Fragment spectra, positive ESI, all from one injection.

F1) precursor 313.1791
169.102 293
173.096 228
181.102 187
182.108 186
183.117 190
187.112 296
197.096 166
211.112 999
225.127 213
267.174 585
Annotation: Level 3: related to the [M+H-H2O]+ ion of 9-hydroxy-1,4a-dimethyl-7-propan-2-yl-2,3,4,9,10,10a-hexahydrophenanthrene-1-carboxylic acid, CC(C)c1ccc2c(c1)C(O)CC1C(C)(C(=O)O)CCCC21C, with +O -H2 (+13.9793 Da). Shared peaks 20, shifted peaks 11. That gives C20H25O3+. The link is tentative. It comes off at 2.2 min.

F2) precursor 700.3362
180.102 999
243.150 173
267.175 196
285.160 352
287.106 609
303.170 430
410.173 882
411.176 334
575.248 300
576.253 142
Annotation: Ion C35H50N5O8S+, likely [M+H]+ of C35H49N5O8S; structure open. Confidence 0.90. It comes off at 2.3 min.
Structure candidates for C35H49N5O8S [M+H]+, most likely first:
  CCC1=C(C)C(Cc2[nH]c(Cc3[nH]c(CC4NC(=O)C(C)=C4CC)c(C)c3CCC(=O)O)c(CCC(=O)NCCS(=O)(=O)O)c2C)NC1=O (in silico), p=0.06
  CCC1=C(C)C(Cc2[nH]c(Cc3[nH]c(CC4NC(=O)C(C)=C4CC)c(C)c3CCC(=O)NCCS(=O)(=O)O)c(CCC(=O)O)c2C)NC1=O (in silico), p=0.05
  not listed, p=0.89

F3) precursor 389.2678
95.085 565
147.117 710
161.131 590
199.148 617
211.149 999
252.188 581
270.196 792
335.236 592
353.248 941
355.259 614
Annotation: Assigned ions: 353.248 C24H33O2+, 211.149 C16H19+, 199.148 C15H19+, 147.117 C11H15+. Ion formula C24H37O4+; adduct and structure open. Confidence 1.00. It comes off at 2.3 min.

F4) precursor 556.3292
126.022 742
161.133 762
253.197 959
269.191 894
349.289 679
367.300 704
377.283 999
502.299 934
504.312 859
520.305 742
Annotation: Fragment formulas: 502.299 C29H44NO4S+, 377.283 C27H37O+, 269.191 C19H25O+, 253.197 C19H25+, 161.133 C12H17+, 126.022 C2H8NO3S+. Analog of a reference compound (CC(C=CC(=O)NCCS(=O)(=O)O)C1CCC2C3C(O)C(O)C4CC(O)CCC4(C)C3CCC12C); mass difference +42.0470, +C3H6. 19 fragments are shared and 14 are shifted. So [M+H]+ of C29H49NO7S. The scaffold is a hypothesis. It comes off at 2.3 min.

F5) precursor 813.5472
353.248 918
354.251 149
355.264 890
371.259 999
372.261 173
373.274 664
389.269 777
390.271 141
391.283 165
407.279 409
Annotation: Ion formula probably C48H77O10+. Confidence 0.77. It comes off at 2.5 min.

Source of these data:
Sample origin: Mus musculus
Mass spectrometer: impact
Genotype: ApoE knockout
Material: feces
Dataset: ApoE-Knockout Mice Hypoxia Antibiotics
Tags: Fecal, Mouse, Hypoxia
